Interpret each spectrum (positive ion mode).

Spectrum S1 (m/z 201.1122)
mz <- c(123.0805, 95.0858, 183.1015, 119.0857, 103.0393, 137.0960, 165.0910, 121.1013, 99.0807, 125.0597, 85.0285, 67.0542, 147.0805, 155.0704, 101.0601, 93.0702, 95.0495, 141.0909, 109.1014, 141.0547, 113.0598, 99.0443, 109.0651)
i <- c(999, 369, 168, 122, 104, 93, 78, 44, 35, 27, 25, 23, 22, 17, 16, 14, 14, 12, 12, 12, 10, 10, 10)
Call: Composition C10H17O4+; not identified further. It comes off at 2.9 min.
Peak assignments: 183.1015: C10H15O3+ loss of H2O; 165.0910: C10H13O2+ loss of 2 H2O; 137.0960: C9H13O+ loss of CH2O2 + H2O; 123.0805: C8H11O+ loss of C2H6O3; 121.1013: C9H13+ loss of CH4O4; 119.0857: C9H11+ loss of CH6O4; 103.0393: C4H7O3+ loss of C6H10O; 95.0858: C7H11+ loss of C3H6O4

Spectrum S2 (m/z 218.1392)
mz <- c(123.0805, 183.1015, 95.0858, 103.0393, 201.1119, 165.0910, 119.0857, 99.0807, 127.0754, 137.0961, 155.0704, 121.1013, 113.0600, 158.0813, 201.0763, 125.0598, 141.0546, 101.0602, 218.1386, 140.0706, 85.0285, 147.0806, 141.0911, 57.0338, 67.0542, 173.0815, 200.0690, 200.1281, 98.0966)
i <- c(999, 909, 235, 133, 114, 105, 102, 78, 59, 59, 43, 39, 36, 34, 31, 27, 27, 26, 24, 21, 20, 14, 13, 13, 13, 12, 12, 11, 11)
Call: Composition C10H20NO4+; not identified further. It comes off at 2.9 min.
Peak assignments: 218.1386: C10H20NO4+ precursor; 201.1119: C10H17O4+ loss of NH3; 183.1015: C10H15O3+ loss of H2O + NH3; 165.0910: C10H13O2+ loss of 2 H2O + NH3; 155.0704: C8H11O3+ loss of C2H9NO; 137.0961: C9H13O+ loss of CH7NO3; 127.0754: C7H11O2+ loss of C3H9NO2; 123.0805: C8H11O+ loss of C2H9NO3; 119.0857: C9H11+ loss of CH9NO4; 103.0393: C4H7O3+ loss of C6H13NO; 99.0807: C6H11O+ loss of C4H9NO3; 95.0858: C7H11+ loss of C3H9NO4

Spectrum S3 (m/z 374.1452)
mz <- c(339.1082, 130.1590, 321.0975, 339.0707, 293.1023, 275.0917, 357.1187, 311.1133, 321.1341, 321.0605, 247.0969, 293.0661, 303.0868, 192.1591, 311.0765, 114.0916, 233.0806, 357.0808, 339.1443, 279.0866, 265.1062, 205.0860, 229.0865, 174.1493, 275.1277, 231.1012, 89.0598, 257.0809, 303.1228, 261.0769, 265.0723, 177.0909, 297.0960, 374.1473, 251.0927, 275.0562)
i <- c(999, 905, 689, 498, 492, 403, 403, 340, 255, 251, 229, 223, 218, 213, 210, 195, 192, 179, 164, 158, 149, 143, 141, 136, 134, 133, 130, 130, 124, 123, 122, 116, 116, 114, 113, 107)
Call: Composition C16H24NO9+; not identified further. It comes off at 3.0 min.
Peak assignments: 374.1473: C16H24NO9+ precursor; 357.1187: C16H21O9+ loss of NH3; 339.1082: C16H19O8+ loss of H2O + NH3; 321.0975: C16H17O7+ loss of 2 H2O + NH3; 311.1133: C15H19O7+ loss of CH5NO2; 311.0765: C14H15O8+ loss of C2H9NO; 303.0868: C16H15O6+ loss of H9NO3; 297.0960: C14H17O7+ loss of C2H7NO2; 293.1023: C15H17O6+ loss of CH7NO3; 293.0661: C14H13O7+ loss of C2H11NO2; 279.0866: C14H15O6+ loss of C2H9NO3; 275.0917: C15H15O5+ loss of CH9NO4; 275.0562: C14H11O6+ loss of C2H13NO3; 265.1062: C14H17O5+ loss of C2H7NO4; 265.0723: C13H13O6+ loss of C3H11NO3; 261.0769: C14H13O5+ loss of C2H11NO4; 257.0809: C15H13O4+ loss of CH11NO5; 251.0927: C13H15O5+ loss of C3H9NO4; 247.0969: C14H15O4+ loss of C2H9NO5; 233.0806: C13H13O4+ loss of C3H11NO5; 231.1012: C14H15O3+ loss of C2H9NO6; 229.0865: C14H13O3+ loss of C2H11NO6; 205.0860: C12H13O3+ loss of C4H11NO6; 177.0909: C11H13O2+ loss of C5H11NO7; 174.1493: C9H20NO2+ loss of C7H4O7; 89.0598: C4H9O2+

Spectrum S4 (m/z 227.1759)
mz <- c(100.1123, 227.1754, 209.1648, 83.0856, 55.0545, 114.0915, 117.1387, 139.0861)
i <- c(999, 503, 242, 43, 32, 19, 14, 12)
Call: Composition C12H23N2O2+; not identified further. It comes off at 3.0 min.
Peak assignments: 227.1754: C12H23N2O2+ precursor; 209.1648: C12H21N2O+ loss of H2O; 100.1123: C6H14N+ loss of C6H9NO2; 83.0856: C6H11+ loss of C6H12N2O2

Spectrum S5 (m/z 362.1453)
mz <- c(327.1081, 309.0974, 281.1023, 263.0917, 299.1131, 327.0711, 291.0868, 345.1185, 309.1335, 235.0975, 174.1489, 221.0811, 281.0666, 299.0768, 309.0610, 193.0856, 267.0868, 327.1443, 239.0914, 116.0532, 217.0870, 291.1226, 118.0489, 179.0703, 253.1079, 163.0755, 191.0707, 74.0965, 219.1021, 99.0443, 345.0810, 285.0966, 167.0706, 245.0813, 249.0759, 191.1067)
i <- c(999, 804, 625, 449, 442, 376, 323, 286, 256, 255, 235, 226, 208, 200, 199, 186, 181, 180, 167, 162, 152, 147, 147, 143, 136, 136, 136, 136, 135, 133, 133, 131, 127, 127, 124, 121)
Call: Composition C15H24NO9+; not identified further. It comes off at 3.0 min.
Peak assignments: 345.1185: C15H21O9+ loss of NH3; 327.1081: C15H19O8+ loss of H2O + NH3; 309.0974: C15H17O7+ loss of 2 H2O + NH3; 299.1131: C14H19O7+ loss of CH5NO2; 299.0768: C13H15O8+ loss of C2H9NO; 291.0868: C15H15O6+ loss of H9NO3; 285.0966: C13H17O7+ loss of C2H7NO2; 281.1023: C14H17O6+ loss of CH7NO3; 281.0666: C13H13O7+ loss of C2H11NO2; 267.0868: C13H15O6+ loss of C2H9NO3; 263.0917: C14H15O5+ loss of CH9NO4; 253.1079: C13H17O5+ loss of C2H7NO4; 249.0759: C13H13O5+ loss of C2H11NO4; 245.0813: C14H13O4+ loss of CH11NO5; 239.0914: C12H15O5+ loss of C3H9NO4; 235.0975: C13H15O4+ loss of C2H9NO5; 221.0811: C12H13O4+ loss of C3H11NO5; 219.1021: C13H15O3+ loss of C2H9NO6; 217.0870: C13H13O3+ loss of C2H11NO6; 193.0856: C11H13O3+ loss of C4H11NO6; 191.1067: C12H15O2+ loss of C3H9NO7; 191.0707: C11H11O3+ loss of C4H13NO6; 179.0703: C10H11O3+ loss of C5H13NO6; 174.1489: C9H20NO2+ loss of C6H4O7; 167.0706: C9H11O3+ loss of C6H13NO6; 163.0755: C10H11O2+ loss of C5H13NO7; 99.0443: C5H7O2+

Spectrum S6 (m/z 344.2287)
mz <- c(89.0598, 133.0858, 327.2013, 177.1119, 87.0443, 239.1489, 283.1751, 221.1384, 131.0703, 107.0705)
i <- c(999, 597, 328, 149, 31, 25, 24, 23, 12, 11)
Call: C14H30O8, seen as [M+NH4]+; assigned to heptaethylene glycol, OCCOCCOCCOCCOCCOCCOCCO. Class: Organooxygen compounds. It comes off at 3.0 min.
Possible structures for C14H30O8 [M+NH4]+ (probability): 96% heptaethylene glycol, OCCOCCOCCOCCOCCOCCOCCO; 4% something else
Peak assignments: 327.2013: C14H31O8+ loss of NH3; 177.1119: C8H17O4+ loss of C6H17NO4; 133.0858: C6H13O3+; 89.0598: C4H9O2+

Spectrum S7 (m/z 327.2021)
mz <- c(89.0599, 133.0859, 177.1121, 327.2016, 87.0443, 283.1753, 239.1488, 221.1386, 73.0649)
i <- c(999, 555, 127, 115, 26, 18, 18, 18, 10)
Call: Composition C14H31O8+; not identified further. It comes off at 3.0 min.
Peak assignments: 327.2016: C14H31O8+ precursor; 177.1121: C8H17O4+ loss of C6H14O4; 133.0859: C6H13O3+ loss of C8H18O5; 89.0599: C4H9O2+

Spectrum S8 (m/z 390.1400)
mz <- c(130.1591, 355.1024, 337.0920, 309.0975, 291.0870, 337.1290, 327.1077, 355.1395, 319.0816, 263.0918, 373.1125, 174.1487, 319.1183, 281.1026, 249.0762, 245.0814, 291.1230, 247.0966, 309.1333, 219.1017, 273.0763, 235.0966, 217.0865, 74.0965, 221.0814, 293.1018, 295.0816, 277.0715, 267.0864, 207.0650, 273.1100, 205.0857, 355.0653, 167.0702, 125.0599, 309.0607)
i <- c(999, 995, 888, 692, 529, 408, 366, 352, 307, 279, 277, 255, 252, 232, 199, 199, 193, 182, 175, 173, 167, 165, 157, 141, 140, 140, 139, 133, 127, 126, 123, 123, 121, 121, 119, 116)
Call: Composition C16H24NO10+; not identified further. It comes off at 3.0 min.
Peak assignments: 373.1125: C16H21O10+ loss of NH3; 355.1024: C16H19O9+ loss of H2O + NH3; 337.0920: C16H17O8+ loss of 2 H2O + NH3; 327.1077: C15H19O8+ loss of CH5NO2; 319.0816: C16H15O7+ loss of H9NO3; 309.0975: C15H17O7+ loss of CH7NO3; 309.0607: C14H13O8+ loss of C2H11NO2; 295.0816: C14H15O7+ loss of C2H9NO3; 293.1018: C15H17O6+ loss of CH7NO4; 291.0870: C15H15O6+ loss of CH9NO4; 281.1026: C14H17O6+ loss of C2H7NO4; 277.0715: C14H13O6+ loss of C2H11NO4; 273.0763: C15H13O5+ loss of CH11NO5; 267.0864: C13H15O6+ loss of C3H9NO4; 263.0918: C14H15O5+ loss of C2H9NO5; 249.0762: C13H13O5+ loss of C3H11NO5; 247.0966: C14H15O4+ loss of C2H9NO6; 245.0814: C14H13O4+ loss of C2H11NO6; 235.0966: C13H15O4+ loss of C3H9NO6; 221.0814: C12H13O4+ loss of C4H11NO6; 219.1017: C13H15O3+ loss of C3H9NO7; 217.0865: C13H13O3+ loss of C3H11NO7; 207.0650: C11H11O4+ loss of C5H13NO6; 205.0857: C12H13O3+ loss of C4H11NO7; 174.1487: C9H20NO2+; 167.0702: C9H11O3+; 125.0599: C7H9O2+

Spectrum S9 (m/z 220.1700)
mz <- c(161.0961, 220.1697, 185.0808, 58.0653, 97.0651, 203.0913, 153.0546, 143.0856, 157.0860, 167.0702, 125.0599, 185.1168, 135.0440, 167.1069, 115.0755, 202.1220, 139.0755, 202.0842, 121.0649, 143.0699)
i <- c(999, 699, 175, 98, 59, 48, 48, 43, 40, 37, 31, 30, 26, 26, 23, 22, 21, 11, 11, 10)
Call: Composition C14H22NO+; not identified further. It comes off at 3.1 min.
Peak assignments: 220.1697: C14H22NO+ precursor; 161.0961: C11H13O+ loss of C3H9N; 143.0856: C11H11+ loss of C3H11NO; 97.0651: C6H9O+ loss of C8H13N; 58.0653: C3H8N+ loss of C11H14O

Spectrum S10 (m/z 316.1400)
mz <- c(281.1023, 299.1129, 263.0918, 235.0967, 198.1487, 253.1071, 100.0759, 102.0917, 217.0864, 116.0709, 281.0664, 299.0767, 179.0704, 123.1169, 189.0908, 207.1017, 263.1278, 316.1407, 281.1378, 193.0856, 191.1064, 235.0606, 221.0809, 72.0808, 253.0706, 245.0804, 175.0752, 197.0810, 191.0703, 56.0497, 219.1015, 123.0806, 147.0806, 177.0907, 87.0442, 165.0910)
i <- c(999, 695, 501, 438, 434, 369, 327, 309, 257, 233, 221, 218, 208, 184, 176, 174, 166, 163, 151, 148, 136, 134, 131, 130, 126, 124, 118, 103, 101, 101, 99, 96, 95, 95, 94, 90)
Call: Composition C14H22NO7+; not identified further. It comes off at 3.1 min.
Peak assignments: 316.1407: C14H22NO7+ precursor; 299.1129: C14H19O7+ loss of NH3; 281.1023: C14H17O6+ loss of H2O + NH3; 263.0918: C14H15O5+ loss of 2 H2O + NH3; 253.1071: C13H17O5+ loss of CH5NO2; 253.0706: C12H13O6+ loss of C2H9NO; 245.0804: C14H13O4+ loss of H9NO3; 235.0967: C13H15O4+ loss of CH7NO3; 235.0606: C12H11O5+ loss of C2H11NO2; 221.0809: C12H13O4+ loss of C2H9NO3; 219.1015: C13H15O3+ loss of CH7NO4; 217.0864: C13H13O3+ loss of CH9NO4; 207.1017: C12H15O3+ loss of C2H7NO4; 198.1487: C11H20NO2+ loss of C3H2O5; 197.0810: C10H13O4+ loss of C4H9NO3; 193.0856: C11H13O3+ loss of C3H9NO4; 191.1064: C12H15O2+ loss of C2H7NO5; 191.0703: C11H11O3+ loss of C3H11NO4; 189.0908: C12H13O2+ loss of C2H9NO5; 179.0704: C10H11O3+ loss of C4H11NO4; 177.0907: C11H13O2+ loss of C3H9NO5; 175.0752: C11H11O2+ loss of C3H11NO5; 165.0910: C10H13O2+ loss of C4H9NO5; 147.0806: C10H11O+ loss of C4H11NO6; 123.1169: C9H15+ loss of C5H7NO7; 123.0806: C8H11O+ loss of C6H11NO6; 87.0442: C4H7O2+

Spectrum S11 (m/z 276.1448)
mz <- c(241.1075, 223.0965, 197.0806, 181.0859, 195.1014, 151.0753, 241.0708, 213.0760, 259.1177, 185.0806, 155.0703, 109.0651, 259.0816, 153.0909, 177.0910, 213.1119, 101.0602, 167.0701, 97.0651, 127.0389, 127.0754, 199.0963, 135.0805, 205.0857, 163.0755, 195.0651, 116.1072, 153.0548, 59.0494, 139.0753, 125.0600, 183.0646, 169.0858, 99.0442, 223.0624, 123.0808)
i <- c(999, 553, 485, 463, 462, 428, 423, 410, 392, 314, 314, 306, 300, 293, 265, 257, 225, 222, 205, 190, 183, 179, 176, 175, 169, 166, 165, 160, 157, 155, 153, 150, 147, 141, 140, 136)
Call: C12H22NO6+; most likely C12H18O6 as [M+NH4]+. No structure assigned. It comes off at 3.1 min.
Peak assignments: 259.1177: C12H19O6+ loss of NH3; 241.1075: C12H17O5+ loss of H2O + NH3; 223.0965: C12H15O4+ loss of 2 H2O + NH3; 213.1119: C11H17O4+ loss of CH5NO2; 213.0760: C10H13O5+ loss of C2H9NO; 205.0857: C12H13O3+ loss of H9NO3; 199.0963: C10H15O4+ loss of C2H7NO2; 197.0806: C10H13O4+ loss of C2H9NO2; 195.1014: C11H15O3+ loss of CH7NO3; 195.0651: C10H11O4+ loss of C2H11NO2; 185.0806: C9H13O4+ loss of C3H9NO2; 183.0646: C9H11O4+ loss of C3H11NO2; 181.0859: C10H13O3+ loss of C2H9NO3; 177.0910: C11H13O2+ loss of CH9NO4; 169.0858: C9H13O3+ loss of C3H9NO3; 167.0701: C9H11O3+ loss of C3H11NO3; 163.0755: C10H11O2+ loss of C2H11NO4; 155.0703: C8H11O3+ loss of C4H11NO3; 153.0909: C9H13O2+ loss of C3H9NO4; 151.0753: C9H11O2+ loss of C3H11NO4; 139.0753: C8H11O2+ loss of C4H11NO4; 135.0805: C9H11O+ loss of C3H11NO5; 127.0754: C7H11O2+ loss of C5H11NO4; 127.0389: C6H7O3+ loss of C6H15NO3; 125.0600: C7H9O2+ loss of C5H13NO4; 123.0808: C8H11O+ loss of C4H11NO5; 109.0651: C7H9O+ loss of C5H13NO5; 101.0602: C5H9O2+ loss of C7H13NO4; 99.0442: C5H7O2+ loss of C7H15NO4; 97.0651: C6H9O+ loss of C6H13NO5; 59.0494: C3H7O+

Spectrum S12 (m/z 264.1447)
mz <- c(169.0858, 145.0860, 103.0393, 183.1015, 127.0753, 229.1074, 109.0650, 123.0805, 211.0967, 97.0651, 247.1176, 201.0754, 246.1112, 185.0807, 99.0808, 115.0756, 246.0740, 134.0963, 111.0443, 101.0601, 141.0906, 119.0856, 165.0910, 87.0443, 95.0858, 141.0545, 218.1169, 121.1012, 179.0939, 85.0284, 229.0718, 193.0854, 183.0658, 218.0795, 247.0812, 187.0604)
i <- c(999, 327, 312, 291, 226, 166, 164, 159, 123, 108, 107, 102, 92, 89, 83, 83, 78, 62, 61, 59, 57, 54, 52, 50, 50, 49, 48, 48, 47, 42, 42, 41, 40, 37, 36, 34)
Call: Composition C11H22NO6+; not identified further. It comes off at 3.1 min.
Peak assignments: 247.1176: C11H19O6+ loss of NH3; 229.1074: C11H17O5+ loss of H2O + NH3; 211.0967: C11H15O4+ loss of 2 H2O + NH3; 201.0754: C9H13O5+ loss of C2H9NO; 193.0854: C11H13O3+ loss of H9NO3; 185.0807: C9H13O4+ loss of C2H9NO2; 183.1015: C10H15O3+ loss of CH7NO3; 169.0858: C9H13O3+ loss of C2H9NO3; 165.0910: C10H13O2+ loss of CH9NO4; 145.0860: C7H13O3+ loss of C4H9NO3; 141.0906: C8H13O2+ loss of C3H9NO4; 141.0545: C7H9O3+ loss of C4H13NO3; 127.0753: C7H11O2+ loss of C4H11NO4; 123.0805: C8H11O+ loss of C3H11NO5; 121.1012: C9H13+ loss of C2H9NO6; 119.0856: C9H11+ loss of C2H11NO6; 115.0756: C6H11O2+ loss of C5H11NO4; 111.0443: C6H7O2+ loss of C5H15NO4; 109.0650: C7H9O+ loss of C4H13NO5; 103.0393: C4H7O3+ loss of C7H15NO3; 101.0601: C5H9O2+ loss of C6H13NO4; 99.0808: C6H11O+ loss of C5H11NO5; 97.0651: C6H9O+ loss of C5H13NO5; 95.0858: C7H11+ loss of C4H11NO6; 87.0443: C4H7O2+ loss of C7H15NO4; 85.0284: C4H5O2+ loss of C7H17NO4

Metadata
Species named by the depositors: Cyanobacteria
Mass spectrometer: Q Exactive
Study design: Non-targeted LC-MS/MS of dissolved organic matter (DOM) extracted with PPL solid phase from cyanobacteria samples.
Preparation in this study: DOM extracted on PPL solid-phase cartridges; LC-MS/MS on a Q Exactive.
Material: dissolved organic matter PPL extract
Extract: PPL solid phase extraction
Dataset: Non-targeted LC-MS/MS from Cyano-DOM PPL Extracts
